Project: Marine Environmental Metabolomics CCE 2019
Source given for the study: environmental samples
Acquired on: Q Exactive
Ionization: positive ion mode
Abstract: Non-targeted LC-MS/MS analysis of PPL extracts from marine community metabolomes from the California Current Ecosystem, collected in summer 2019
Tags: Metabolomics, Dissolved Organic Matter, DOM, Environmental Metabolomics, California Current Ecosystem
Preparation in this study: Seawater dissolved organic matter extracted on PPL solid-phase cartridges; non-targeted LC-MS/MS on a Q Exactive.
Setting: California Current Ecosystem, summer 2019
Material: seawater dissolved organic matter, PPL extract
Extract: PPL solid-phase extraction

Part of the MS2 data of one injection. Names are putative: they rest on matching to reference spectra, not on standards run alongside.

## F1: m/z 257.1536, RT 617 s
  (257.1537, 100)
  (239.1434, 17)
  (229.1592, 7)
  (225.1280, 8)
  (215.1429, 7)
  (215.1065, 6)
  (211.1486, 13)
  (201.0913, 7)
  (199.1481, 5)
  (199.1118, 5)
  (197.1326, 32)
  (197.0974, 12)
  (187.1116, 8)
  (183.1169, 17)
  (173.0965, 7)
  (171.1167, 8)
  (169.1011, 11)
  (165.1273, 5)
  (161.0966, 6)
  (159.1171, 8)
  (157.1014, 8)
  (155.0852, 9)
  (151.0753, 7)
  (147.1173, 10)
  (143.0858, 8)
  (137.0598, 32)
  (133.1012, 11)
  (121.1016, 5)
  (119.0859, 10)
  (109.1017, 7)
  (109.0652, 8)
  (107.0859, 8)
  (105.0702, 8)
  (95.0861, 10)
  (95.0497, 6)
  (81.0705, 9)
Ion formula C17H21O2+; adduct and structure open.
Peaks: m/z 81.0705 C6H9+; m/z 95.0497 C6H7O+; m/z 95.0861 C7H11+; m/z 105.0702 C8H9+; m/z 107.0859 C8H11+; m/z 109.0652 C7H9O+; m/z 109.1017 C8H13+; m/z 119.0859 C9H11+; m/z 121.1016 C9H13+; m/z 133.1012 C10H13+; m/z 137.0598 C8H9O2+; m/z 143.0858 C11H11+; m/z 147.1173 C11H15+; m/z 151.0753 C9H11O2+; m/z 155.0852 C12H11+; m/z 157.1014 C12H13+; m/z 159.1171 C12H15+ (loss of C5H6O2); m/z 161.0966 C11H13O+ (loss of C6H8O); m/z 165.1273 C11H17O+ (loss of C6H4O); m/z 169.1011 C13H13+ (loss of C4H8O2); m/z 171.1167 C13H15+ (loss of C4H6O2); m/z 173.0965 C12H13O+ (loss of C5H8O); m/z 183.1169 C14H15+ (loss of C3H6O2); m/z 187.1116 C13H15O+ (loss of C4H6O); m/z 197.0974 C14H13O+ (loss of C3H8O); m/z 197.1326 C15H17+ (loss of C2H4O2); m/z 199.1118 C14H15O+ (loss of C3H6O); m/z 199.1481 C15H19+ (loss of C2H2O2); m/z 201.0913 C13H13O2+ (loss of C4H8); m/z 211.1486 C16H19+ (loss of CH2O2); m/z 215.1065 C14H15O2+ (loss of C3H6); m/z 215.1429 C15H19O+ (loss of C2H2O); m/z 225.1280 C16H17O+ (loss of CH4O); m/z 229.1592 C16H21O+ (loss of CO); m/z 239.1434 C17H19O+ (loss of H2O); m/z 257.1537 C17H21O2+ (precursor)

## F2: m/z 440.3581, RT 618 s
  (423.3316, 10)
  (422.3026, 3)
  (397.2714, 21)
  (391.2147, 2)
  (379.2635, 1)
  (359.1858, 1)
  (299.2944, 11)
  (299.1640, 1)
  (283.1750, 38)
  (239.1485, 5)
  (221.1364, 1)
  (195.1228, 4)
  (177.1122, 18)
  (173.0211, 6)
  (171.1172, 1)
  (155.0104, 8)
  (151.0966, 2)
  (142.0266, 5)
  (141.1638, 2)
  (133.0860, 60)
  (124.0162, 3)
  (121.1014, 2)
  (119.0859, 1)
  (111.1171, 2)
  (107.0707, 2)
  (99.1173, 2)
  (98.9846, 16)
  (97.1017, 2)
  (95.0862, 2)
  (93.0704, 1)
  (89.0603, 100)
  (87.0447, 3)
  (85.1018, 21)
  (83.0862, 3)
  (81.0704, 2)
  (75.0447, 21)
C22H50NO7+; most likely C22H46O7 as [M+NH4]+. No structure assigned. Likely class: Organooxygen compounds.
Peaks: m/z 75.0447 C3H7O2+; m/z 85.1018 C6H13+; m/z 89.0603 C4H9O2+; m/z 133.0860 C6H13O3+; m/z 177.1122 C8H17O4+; m/z 195.1228 C8H19O5+; m/z 283.1750 C12H27O7+; m/z 299.2944 C19H39O2+; m/z 423.3316 C22H47O7+ (loss of NH3)
Possible structures for C22H46O7 [M+NH4]+ (probability): CCCCCCCCCCOCCOCCOCCOCCOCCOCCO 0.45; CC(C)CCCCCCCOCCOCCOCCOCCOCCOCCO 0.06; none of these 0.49

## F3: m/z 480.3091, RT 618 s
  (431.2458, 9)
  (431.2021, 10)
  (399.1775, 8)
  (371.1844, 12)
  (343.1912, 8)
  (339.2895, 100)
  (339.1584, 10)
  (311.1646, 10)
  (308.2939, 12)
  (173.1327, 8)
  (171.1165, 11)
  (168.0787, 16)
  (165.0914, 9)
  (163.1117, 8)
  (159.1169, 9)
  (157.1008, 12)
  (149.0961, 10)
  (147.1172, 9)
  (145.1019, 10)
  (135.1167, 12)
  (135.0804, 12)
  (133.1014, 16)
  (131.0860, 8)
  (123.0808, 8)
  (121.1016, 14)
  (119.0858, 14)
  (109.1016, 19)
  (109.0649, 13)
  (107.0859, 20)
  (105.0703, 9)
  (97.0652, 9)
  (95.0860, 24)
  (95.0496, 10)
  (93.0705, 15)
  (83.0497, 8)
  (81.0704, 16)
[M+H]+ of LPE 18:1, C23H46NO7P (rule-based lipid annotation). The chain is known only by its carbons and double bonds.
Peaks: m/z 81.0704 C6H9+; m/z 83.0497 C5H7O+; m/z 93.0705 C7H9+; m/z 95.0496 C6H7O+; m/z 95.0860 C7H11+; m/z 97.0652 C6H9O+; m/z 105.0703 C8H9+; m/z 107.0859 C8H11+; m/z 109.0649 C7H9O+; m/z 109.1016 C8H13+; m/z 119.0858 C9H11+; m/z 121.1016 C9H13+; m/z 123.0808 C8H11O+; m/z 131.0860 C10H11+; m/z 133.1014 C10H13+; m/z 135.0804 C9H11O+; m/z 135.1167 C10H15+; m/z 145.1019 C11H13+; m/z 147.1172 C11H15+; m/z 149.0961 C10H13O+; m/z 157.1008 C12H13+; m/z 159.1169 C12H15+; m/z 163.1117 C11H15O+; m/z 165.0914 C10H13O2+; m/z 168.0787 C5H15NO3P+; m/z 171.1165 C13H15+; m/z 173.1327 C13H17+; m/z 339.1584 C14H28O7P+; m/z 339.2895 C21H39O3+

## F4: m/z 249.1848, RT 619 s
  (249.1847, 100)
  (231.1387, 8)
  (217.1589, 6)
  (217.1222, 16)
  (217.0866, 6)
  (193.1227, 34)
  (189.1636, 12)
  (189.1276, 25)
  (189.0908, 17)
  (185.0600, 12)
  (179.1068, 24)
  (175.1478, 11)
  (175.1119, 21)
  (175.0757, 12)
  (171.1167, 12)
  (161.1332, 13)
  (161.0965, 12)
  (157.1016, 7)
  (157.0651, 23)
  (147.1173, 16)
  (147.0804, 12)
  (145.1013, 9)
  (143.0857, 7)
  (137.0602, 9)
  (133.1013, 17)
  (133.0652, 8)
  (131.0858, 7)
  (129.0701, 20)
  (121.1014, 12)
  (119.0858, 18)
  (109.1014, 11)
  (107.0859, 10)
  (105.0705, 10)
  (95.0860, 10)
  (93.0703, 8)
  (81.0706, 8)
Ion formula C16H25O2+; adduct and structure open.
Peaks: m/z 81.0706 C6H9+; m/z 93.0703 C7H9+; m/z 95.0860 C7H11+; m/z 105.0705 C8H9+; m/z 107.0859 C8H11+; m/z 109.1014 C8H13+; m/z 119.0858 C9H11+; m/z 121.1014 C9H13+; m/z 129.0701 C10H9+; m/z 131.0858 C10H11+; m/z 133.0652 C9H9O+; m/z 133.1013 C10H13+; m/z 137.0602 C8H9O2+; m/z 145.1013 C11H13+; m/z 147.0804 C10H11O+; m/z 147.1173 C11H15+; m/z 161.0965 C11H13O+ (loss of C5H12O); m/z 161.1332 C12H17+ (loss of C4H8O2); m/z 171.1167 C13H15+ (loss of C3H10O2); m/z 175.1119 C12H15O+ (loss of C4H10O); m/z 175.1478 C13H19+ (loss of C3H6O2); m/z 179.1068 C11H15O2+ (loss of C5H10); m/z 189.1276 C13H17O+ (loss of C3H8O); m/z 189.1636 C14H21+ (loss of C2H4O2); m/z 193.1227 C12H17O2+ (loss of C4H8); m/z 217.1589 C15H21O+ (loss of CH4O); m/z 249.1847 C16H25O2+ (precursor)

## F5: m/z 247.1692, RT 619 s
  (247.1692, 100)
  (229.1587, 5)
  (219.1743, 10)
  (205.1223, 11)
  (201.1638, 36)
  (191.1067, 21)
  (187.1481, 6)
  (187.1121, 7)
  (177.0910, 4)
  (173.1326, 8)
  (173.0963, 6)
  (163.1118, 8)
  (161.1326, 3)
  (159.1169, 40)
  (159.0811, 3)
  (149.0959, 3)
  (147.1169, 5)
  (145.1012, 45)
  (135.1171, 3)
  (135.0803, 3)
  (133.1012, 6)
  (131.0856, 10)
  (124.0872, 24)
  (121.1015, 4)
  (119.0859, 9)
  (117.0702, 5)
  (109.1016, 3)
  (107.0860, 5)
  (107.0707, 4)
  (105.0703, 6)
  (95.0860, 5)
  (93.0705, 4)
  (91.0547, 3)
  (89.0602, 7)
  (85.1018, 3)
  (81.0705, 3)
Ion formula C16H23O2+; adduct and structure open.
Peaks: m/z 81.0705 C6H9+; m/z 85.1018 C6H13+; m/z 91.0547 C7H7+; m/z 93.0705 C7H9+; m/z 95.0860 C7H11+; m/z 105.0703 C8H9+; m/z 107.0860 C8H11+; m/z 109.1016 C8H13+; m/z 117.0702 C9H9+; m/z 119.0859 C9H11+; m/z 121.1015 C9H13+; m/z 131.0856 C10H11+; m/z 133.1012 C10H13+; m/z 135.0803 C9H11O+; m/z 135.1171 C10H15+; m/z 145.1012 C11H13+; m/z 147.1169 C11H15+; m/z 149.0959 C10H13O+ (loss of C6H10O); m/z 159.0811 C11H11O+ (loss of C5H12O); m/z 159.1169 C12H15+ (loss of C4H8O2); m/z 161.1326 C12H17+ (loss of C4H6O2); m/z 163.1118 C11H15O+ (loss of C5H8O); m/z 173.0963 C12H13O+ (loss of C4H10O); m/z 173.1326 C13H17+ (loss of C3H6O2); m/z 177.0910 C11H13O2+ (loss of C5H10); m/z 187.1121 C13H15O+ (loss of C3H8O); m/z 187.1481 C14H19+ (loss of C2H4O2); m/z 191.1067 C12H15O2+ (loss of C4H8); m/z 201.1638 C15H21+ (loss of CH2O2); m/z 205.1223 C13H17O2+ (loss of C3H6); m/z 219.1743 C15H23O+ (loss of CO); m/z 229.1587 C16H21O+ (loss of H2O); m/z 247.1692 C16H23O2+ (precursor)

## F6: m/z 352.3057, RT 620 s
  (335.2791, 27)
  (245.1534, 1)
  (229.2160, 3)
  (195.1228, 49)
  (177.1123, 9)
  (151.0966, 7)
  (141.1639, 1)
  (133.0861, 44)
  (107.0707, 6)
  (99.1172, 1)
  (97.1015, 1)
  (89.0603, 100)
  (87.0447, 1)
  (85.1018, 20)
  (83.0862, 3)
C18H42NO5+; most likely C18H38O5 as [M+NH4]+. No structure assigned. Likely class: Organooxygen compounds.
Peaks: m/z 85.1018 C6H13+; m/z 107.0707 C4H11O3+; m/z 151.0966 C6H15O4+; m/z 195.1228 C8H19O5+; m/z 335.2791 C18H39O5+ (loss of NH3)
Possible structures for C18H38O5 [M+NH4]+ (probability): 2-[2-[2-(2-decoxyethoxy)ethoxy]ethoxy]ethanol, CCCCCCCCCCOCCOCCOCCOCCO 0.37; 2-[2-[2-[2-(8-methylnonoxy)ethoxy]ethoxy]ethoxy]ethanol, CC(C)CCCCCCCOCCOCCOCCOCCO 0.05; none of these 0.58

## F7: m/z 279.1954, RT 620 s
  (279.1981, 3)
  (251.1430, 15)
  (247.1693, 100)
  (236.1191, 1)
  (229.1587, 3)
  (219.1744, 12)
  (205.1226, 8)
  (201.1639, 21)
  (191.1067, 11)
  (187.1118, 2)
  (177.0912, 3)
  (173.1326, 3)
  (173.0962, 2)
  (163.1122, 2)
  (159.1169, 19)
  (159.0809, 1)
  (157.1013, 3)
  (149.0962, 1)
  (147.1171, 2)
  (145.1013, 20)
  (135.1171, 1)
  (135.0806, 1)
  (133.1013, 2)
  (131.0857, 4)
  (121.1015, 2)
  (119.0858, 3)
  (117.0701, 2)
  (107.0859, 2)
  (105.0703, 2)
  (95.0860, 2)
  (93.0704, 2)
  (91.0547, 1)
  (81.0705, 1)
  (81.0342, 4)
Ion formula C17H27O3+; adduct and structure open.
Peaks: m/z 81.0342 C5H5O+; m/z 145.1013 C11H13+; m/z 159.1169 C12H15+; m/z 191.1067 C12H15O2+ (loss of C5H12O); m/z 201.1639 C15H21+ (loss of C2H6O3); m/z 205.1226 C13H17O2+ (loss of C4H10O); m/z 219.1744 C15H23O+ (loss of C2H4O2); m/z 247.1693 C16H23O2+ (loss of CH4O); m/z 279.1981 C17H27O3+ (precursor)

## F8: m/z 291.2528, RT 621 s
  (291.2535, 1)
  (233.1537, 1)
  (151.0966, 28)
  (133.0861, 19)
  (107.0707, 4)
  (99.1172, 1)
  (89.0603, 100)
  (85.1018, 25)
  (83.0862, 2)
Ion formula C16H35O4+; adduct and structure open. Likely class: Organooxygen compounds.
Peaks: m/z 85.1018 C6H13+; m/z 107.0707 C4H11O3+; m/z 151.0966 C6H15O4+; m/z 291.2535 C16H35O4+ (precursor)

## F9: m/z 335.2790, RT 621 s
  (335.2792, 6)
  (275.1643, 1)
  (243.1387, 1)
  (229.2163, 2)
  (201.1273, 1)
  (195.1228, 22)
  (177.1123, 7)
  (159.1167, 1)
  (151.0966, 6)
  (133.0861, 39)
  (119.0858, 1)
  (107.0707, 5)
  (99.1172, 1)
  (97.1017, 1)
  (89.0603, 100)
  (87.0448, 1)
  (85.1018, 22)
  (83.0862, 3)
Ion formula C18H39O5+; adduct and structure open. Likely class: Organooxygen compounds. Co-elutes with F6, which gives this ion as a fragment: possibly formed in the source.
Peaks: m/z 85.1018 C6H13+; m/z 107.0707 C4H11O3+; m/z 151.0966 C6H15O4+; m/z 195.1228 C8H19O5+; m/z 335.2792 C18H39O5+ (precursor)

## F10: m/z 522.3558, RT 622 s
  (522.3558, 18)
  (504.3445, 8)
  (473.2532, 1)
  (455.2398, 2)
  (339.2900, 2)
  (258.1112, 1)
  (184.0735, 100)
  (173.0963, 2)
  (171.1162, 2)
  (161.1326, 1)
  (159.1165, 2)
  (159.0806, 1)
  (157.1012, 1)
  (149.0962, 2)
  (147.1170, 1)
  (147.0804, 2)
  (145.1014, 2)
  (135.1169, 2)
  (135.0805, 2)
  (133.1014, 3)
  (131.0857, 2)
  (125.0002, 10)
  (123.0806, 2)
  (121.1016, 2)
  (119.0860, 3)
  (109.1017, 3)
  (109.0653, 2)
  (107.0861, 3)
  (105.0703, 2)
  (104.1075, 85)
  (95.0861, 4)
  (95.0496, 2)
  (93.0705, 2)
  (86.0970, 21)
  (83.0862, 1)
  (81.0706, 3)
LPC 18:1, C26H52NO7P, [M+H]+; lysophosphatidylcholine by its class-specific fragments.
Peaks: m/z 86.0970 C5H12N+; m/z 95.0861 C7H11+; m/z 104.1075 C5H14NO+; m/z 125.0002 C2H6O4P+; m/z 184.0735 C5H15NO4P+; m/z 504.3445 C26H51NO6P+ (loss of H2O); m/z 522.3558 C26H53NO7P+ (precursor)

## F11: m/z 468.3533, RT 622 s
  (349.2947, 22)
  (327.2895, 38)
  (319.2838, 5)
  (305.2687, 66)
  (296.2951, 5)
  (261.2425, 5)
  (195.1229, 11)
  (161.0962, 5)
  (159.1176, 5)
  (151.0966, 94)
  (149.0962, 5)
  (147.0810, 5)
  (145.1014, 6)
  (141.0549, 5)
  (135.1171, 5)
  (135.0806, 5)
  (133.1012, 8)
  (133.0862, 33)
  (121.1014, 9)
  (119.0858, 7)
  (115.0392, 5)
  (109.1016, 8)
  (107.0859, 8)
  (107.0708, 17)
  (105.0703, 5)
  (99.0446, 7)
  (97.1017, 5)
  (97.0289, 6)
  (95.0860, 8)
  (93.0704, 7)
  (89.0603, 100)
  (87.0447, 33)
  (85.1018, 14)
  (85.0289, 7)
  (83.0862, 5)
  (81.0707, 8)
C23H50NO8+; most likely C23H46O8 as [M+NH4]+. No structure assigned.
Peaks: m/z 81.0707 C6H9+; m/z 83.0862 C6H11+; m/z 85.0289 C4H5O2+; m/z 85.1018 C6H13+; m/z 87.0447 C4H7O2+; m/z 89.0603 C4H9O2+; m/z 93.0704 C7H9+; m/z 95.0860 C7H11+; m/z 97.0289 C5H5O2+; m/z 97.1017 C7H13+; m/z 99.0446 C5H7O2+; m/z 105.0703 C8H9+; m/z 107.0708 C4H11O3+; m/z 107.0859 C8H11+; m/z 109.1016 C8H13+; m/z 115.0392 C5H7O3+; m/z 119.0858 C9H11+; m/z 121.1014 C9H13+; m/z 133.0862 C6H13O3+; m/z 133.1012 C10H13+; m/z 135.0806 C9H11O+; m/z 135.1171 C10H15+; m/z 141.0549 C7H9O3+; m/z 145.1014 C11H13+; m/z 147.0810 C10H11O+; m/z 149.0962 C10H13O+; m/z 151.0966 C6H15O4+; m/z 159.1176 C12H15+; m/z 161.0962 C11H13O+; m/z 195.1229 C8H19O5+; m/z 261.2425 C15H33O3+; m/z 305.2687 C17H37O4+; m/z 327.2895 C20H39O3+; m/z 349.2947 C19H41O5+

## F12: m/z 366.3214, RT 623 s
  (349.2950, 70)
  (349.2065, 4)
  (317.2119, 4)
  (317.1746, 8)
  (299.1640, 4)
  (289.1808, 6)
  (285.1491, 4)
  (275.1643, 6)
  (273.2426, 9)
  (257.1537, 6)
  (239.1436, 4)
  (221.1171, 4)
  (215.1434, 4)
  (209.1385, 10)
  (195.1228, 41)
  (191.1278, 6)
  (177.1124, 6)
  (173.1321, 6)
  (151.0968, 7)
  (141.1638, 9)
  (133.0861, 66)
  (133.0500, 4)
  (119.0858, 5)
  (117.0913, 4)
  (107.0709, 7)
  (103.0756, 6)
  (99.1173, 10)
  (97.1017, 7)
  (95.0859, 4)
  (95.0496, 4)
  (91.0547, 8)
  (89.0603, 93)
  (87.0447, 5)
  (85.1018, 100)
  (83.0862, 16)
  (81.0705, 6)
C19H44NO5+; most likely C19H40O5 as [M+NH4]+. No structure assigned. Likely class: Organooxygen compounds.
Peaks: m/z 81.0705 C6H9+; m/z 83.0862 C6H11+; m/z 85.1018 C6H13+; m/z 87.0447 C4H7O2+; m/z 91.0547 C7H7+; m/z 95.0859 C7H11+; m/z 97.1017 C7H13+; m/z 99.1173 C7H15+; m/z 103.0756 C5H11O2+; m/z 107.0709 C4H11O3+; m/z 117.0913 C6H13O2+; m/z 119.0858 C9H11+; m/z 141.1638 C10H21+; m/z 151.0968 C6H15O4+; m/z 173.1321 C13H17+; m/z 191.1278 C9H19O4+; m/z 195.1228 C8H19O5+; m/z 209.1385 C9H21O5+; m/z 273.2426 C16H33O3+ (loss of C3H11NO2); m/z 349.2950 C19H41O5+ (loss of NH3)
Possible structures for C19H40O5 [M+NH4]+ (probability): 2-[2-[2-(2-undecoxyethoxy)ethoxy]ethoxy]ethanol, CCCCCCCCCCCOCCOCCOCCOCCO 0.49; none of these 0.51

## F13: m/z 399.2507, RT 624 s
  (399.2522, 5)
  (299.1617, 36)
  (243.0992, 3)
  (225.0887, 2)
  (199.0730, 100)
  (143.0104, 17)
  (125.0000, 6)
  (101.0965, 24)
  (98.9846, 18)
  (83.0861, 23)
Putatively Tri(butoxyethyl)phosphate (C18H39O7P, [M+H]+): C(COP(=O)(OCCOCCCC)OCCOCCCC)OCCCC. Belongs to Organic phosphoric acids and derivatives.
Peaks: m/z 83.0861 C6H11+; m/z 98.9846 H4O4P+; m/z 101.0965 C6H13O+ (piece *CCOCCCC); m/z 125.0000 C2H6O4P+; m/z 143.0104 C2H8O5P+; m/z 199.0730 C6H16O5P+; m/z 225.0887 C8H18O5P+; m/z 243.0992 C8H20O6P+; m/z 299.1617 C12H28O6P+ (piece *OP(=O)(OCCOCCCC)OCCOCCCC); m/z 399.2522 C18H40O7P+ (precursor)

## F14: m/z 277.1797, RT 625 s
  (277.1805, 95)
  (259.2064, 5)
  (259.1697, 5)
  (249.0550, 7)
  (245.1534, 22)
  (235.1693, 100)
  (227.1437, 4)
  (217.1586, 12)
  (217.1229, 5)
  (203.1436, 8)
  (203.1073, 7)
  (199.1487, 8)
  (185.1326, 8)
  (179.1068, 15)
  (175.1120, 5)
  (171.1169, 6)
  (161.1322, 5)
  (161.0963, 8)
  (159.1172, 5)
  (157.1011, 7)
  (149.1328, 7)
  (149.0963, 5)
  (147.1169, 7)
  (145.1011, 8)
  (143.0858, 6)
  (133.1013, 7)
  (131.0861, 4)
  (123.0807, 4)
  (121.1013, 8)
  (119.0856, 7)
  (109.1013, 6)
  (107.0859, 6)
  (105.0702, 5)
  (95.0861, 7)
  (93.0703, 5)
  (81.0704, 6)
Ion formula C17H25O3+; adduct and structure open.
Peaks: m/z 81.0704 C6H9+; m/z 93.0703 C7H9+; m/z 95.0861 C7H11+; m/z 105.0702 C8H9+; m/z 107.0859 C8H11+; m/z 109.1013 C8H13+; m/z 119.0856 C9H11+; m/z 121.1013 C9H13+; m/z 123.0807 C8H11O+; m/z 131.0861 C10H11+; m/z 133.1013 C10H13+; m/z 143.0858 C11H11+; m/z 145.1011 C11H13+; m/z 147.1169 C11H15+; m/z 149.0963 C10H13O+; m/z 149.1328 C11H17+; m/z 157.1011 C12H13+; m/z 159.1172 C12H15+; m/z 161.0963 C11H13O+; m/z 161.1322 C12H17+; m/z 171.1169 C13H15+; m/z 175.1120 C12H15O+; m/z 179.1068 C11H15O2+ (loss of C6H10O); m/z 185.1326 C14H17+ (loss of C3H8O3); m/z 199.1487 C15H19+ (loss of C2H6O3); m/z 203.1073 C13H15O2+ (loss of C4H10O); m/z 203.1436 C14H19O+ (loss of C3H6O2); m/z 217.1229 C14H17O2+ (loss of C3H8O); m/z 217.1586 C15H21O+ (loss of C2H4O2); m/z 227.1437 C16H19O+ (loss of CH6O2); m/z 235.1693 C15H23O2+ (loss of C2H2O); m/z 245.1534 C16H21O2+ (loss of CH4O); m/z 259.1697 C17H23O2+ (loss of H2O); m/z 277.1805 C17H25O3+ (precursor)

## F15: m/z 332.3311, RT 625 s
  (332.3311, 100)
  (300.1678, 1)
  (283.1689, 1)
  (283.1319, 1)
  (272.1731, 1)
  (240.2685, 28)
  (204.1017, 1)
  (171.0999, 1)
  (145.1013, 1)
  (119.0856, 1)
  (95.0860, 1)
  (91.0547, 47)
Ion formula C23H42N+; adduct and structure open. Likely class: Benzene and substituted derivatives.
Peaks: m/z 91.0547 C7H7+; m/z 240.2685 C16H34N+ (loss of C7H8); m/z 332.3311 C23H42N+ (precursor)

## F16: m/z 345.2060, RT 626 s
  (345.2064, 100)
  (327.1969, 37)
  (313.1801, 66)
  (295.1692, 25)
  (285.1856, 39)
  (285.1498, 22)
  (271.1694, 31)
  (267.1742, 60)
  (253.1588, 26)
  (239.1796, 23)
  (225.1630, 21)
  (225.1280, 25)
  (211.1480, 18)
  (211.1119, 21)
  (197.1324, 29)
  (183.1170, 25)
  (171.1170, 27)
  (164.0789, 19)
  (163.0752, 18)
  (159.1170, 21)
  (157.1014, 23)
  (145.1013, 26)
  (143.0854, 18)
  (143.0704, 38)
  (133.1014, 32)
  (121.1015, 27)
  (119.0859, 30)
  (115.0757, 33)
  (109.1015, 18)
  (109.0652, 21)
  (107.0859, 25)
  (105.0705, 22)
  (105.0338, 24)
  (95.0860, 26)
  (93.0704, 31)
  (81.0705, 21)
Ion formula C21H29O4+; adduct and structure open.
Peaks: m/z 81.0705 C6H9+; m/z 93.0704 C7H9+; m/z 95.0860 C7H11+; m/z 105.0338 C7H5O+; m/z 105.0705 C8H9+; m/z 107.0859 C8H11+; m/z 109.0652 C7H9O+; m/z 109.1015 C8H13+; m/z 115.0757 C6H11O2+; m/z 119.0859 C9H11+; m/z 121.1015 C9H13+; m/z 133.1014 C10H13+; m/z 143.0704 C7H11O3+; m/z 143.0854 C11H11+; m/z 145.1013 C11H13+; m/z 157.1014 C12H13+; m/z 159.1170 C12H15+; m/z 163.0752 C10H11O2+; m/z 171.1170 C13H15+; m/z 183.1170 C14H15+; m/z 197.1324 C15H17+; m/z 211.1119 C15H15O+; m/z 211.1480 C16H19+; m/z 225.1280 C16H17O+; m/z 239.1796 C18H23+; m/z 253.1588 C18H21O+ (loss of C3H8O3); m/z 267.1742 C19H23O+ (loss of C2H6O3); m/z 271.1694 C18H23O2+ (loss of C3H6O2); m/z 285.1498 C18H21O3+ (loss of C3H8O); m/z 285.1856 C19H25O2+ (loss of C2H4O2); m/z 295.1692 C20H23O2+ (loss of CH6O2); m/z 313.1801 C20H25O3+ (loss of CH4O); m/z 327.1969 C21H27O3+ (loss of H2O); m/z 345.2064 C21H29O4+ (precursor)

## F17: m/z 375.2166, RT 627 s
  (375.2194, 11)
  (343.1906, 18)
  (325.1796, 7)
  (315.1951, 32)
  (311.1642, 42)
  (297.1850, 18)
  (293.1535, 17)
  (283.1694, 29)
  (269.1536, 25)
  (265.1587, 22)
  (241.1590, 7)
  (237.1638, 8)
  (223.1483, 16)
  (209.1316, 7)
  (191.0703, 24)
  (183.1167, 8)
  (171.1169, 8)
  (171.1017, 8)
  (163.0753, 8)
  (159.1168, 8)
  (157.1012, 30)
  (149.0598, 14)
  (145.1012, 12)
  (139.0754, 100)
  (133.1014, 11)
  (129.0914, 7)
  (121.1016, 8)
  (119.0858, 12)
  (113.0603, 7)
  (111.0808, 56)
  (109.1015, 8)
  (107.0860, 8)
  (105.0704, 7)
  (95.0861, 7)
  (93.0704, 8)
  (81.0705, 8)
Ion formula C22H31O5+; adduct and structure open.
Peaks: m/z 81.0705 C6H9+; m/z 93.0704 C7H9+; m/z 95.0861 C7H11+; m/z 105.0704 C8H9+; m/z 107.0860 C8H11+; m/z 109.1015 C8H13+; m/z 111.0808 C7H11O+; m/z 113.0603 C6H9O2+; m/z 119.0858 C9H11+; m/z 121.1016 C9H13+; m/z 129.0914 C7H13O2+; m/z 133.1014 C10H13+; m/z 139.0754 C8H11O2+; m/z 145.1012 C11H13+; m/z 149.0598 C9H9O2+; m/z 157.1012 C12H13+; m/z 159.1168 C12H15+; m/z 163.0753 C10H11O2+; m/z 171.1017 C9H15O3+; m/z 171.1169 C13H15+; m/z 183.1167 C14H15+; m/z 191.0703 C11H11O3+; m/z 223.1483 C17H19+; m/z 237.1638 C18H21+; m/z 241.1590 C17H21O+; m/z 265.1587 C19H21O+; m/z 269.1536 C18H21O2+; m/z 283.1694 C19H23O2+ (loss of C3H8O3); m/z 293.1535 C20H21O2+ (loss of C2H10O3); m/z 297.1850 C20H25O2+ (loss of C2H6O3); m/z 311.1642 C20H23O3+ (loss of C2H8O2); m/z 315.1951 C20H27O3+ (loss of C2H4O2); m/z 325.1796 C21H25O3+ (loss of CH6O2); m/z 343.1906 C21H27O4+ (loss of CH4O); m/z 375.2194 C22H31O5+ (precursor)

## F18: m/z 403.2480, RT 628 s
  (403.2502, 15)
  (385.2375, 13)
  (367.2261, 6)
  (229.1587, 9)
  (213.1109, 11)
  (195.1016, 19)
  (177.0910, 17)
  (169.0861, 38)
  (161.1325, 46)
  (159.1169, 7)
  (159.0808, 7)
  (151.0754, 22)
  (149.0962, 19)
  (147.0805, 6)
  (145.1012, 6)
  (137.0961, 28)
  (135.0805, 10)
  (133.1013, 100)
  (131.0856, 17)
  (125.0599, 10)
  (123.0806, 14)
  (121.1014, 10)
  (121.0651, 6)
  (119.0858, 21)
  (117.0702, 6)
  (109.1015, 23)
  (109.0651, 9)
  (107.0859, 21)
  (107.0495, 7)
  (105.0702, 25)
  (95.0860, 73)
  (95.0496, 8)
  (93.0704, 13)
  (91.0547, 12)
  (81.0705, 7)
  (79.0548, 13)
Ion formula C24H35O5+; adduct and structure open.
Peaks: m/z 79.0548 C6H7+; m/z 81.0705 C6H9+; m/z 91.0547 C7H7+; m/z 93.0704 C7H9+; m/z 95.0496 C6H7O+; m/z 95.0860 C7H11+; m/z 105.0702 C8H9+; m/z 107.0495 C7H7O+; m/z 107.0859 C8H11+; m/z 109.0651 C7H9O+; m/z 109.1015 C8H13+; m/z 117.0702 C9H9+; m/z 119.0858 C9H11+; m/z 121.0651 C8H9O+; m/z 121.1014 C9H13+; m/z 123.0806 C8H11O+; m/z 125.0599 C7H9O2+; m/z 131.0856 C10H11+; m/z 133.1013 C10H13+; m/z 135.0805 C9H11O+; m/z 137.0961 C9H13O+; m/z 145.1012 C11H13+; m/z 147.0805 C10H11O+; m/z 149.0962 C10H13O+; m/z 151.0754 C9H11O2+; m/z 159.0808 C11H11O+; m/z 159.1169 C12H15+; m/z 161.1325 C12H17+; m/z 169.0861 C9H13O3+; m/z 177.0910 C11H13O2+; m/z 195.1016 C11H15O3+; m/z 229.1587 C16H21O+; m/z 385.2375 C24H33O4+ (loss of H2O); m/z 403.2502 C24H35O5+ (precursor)
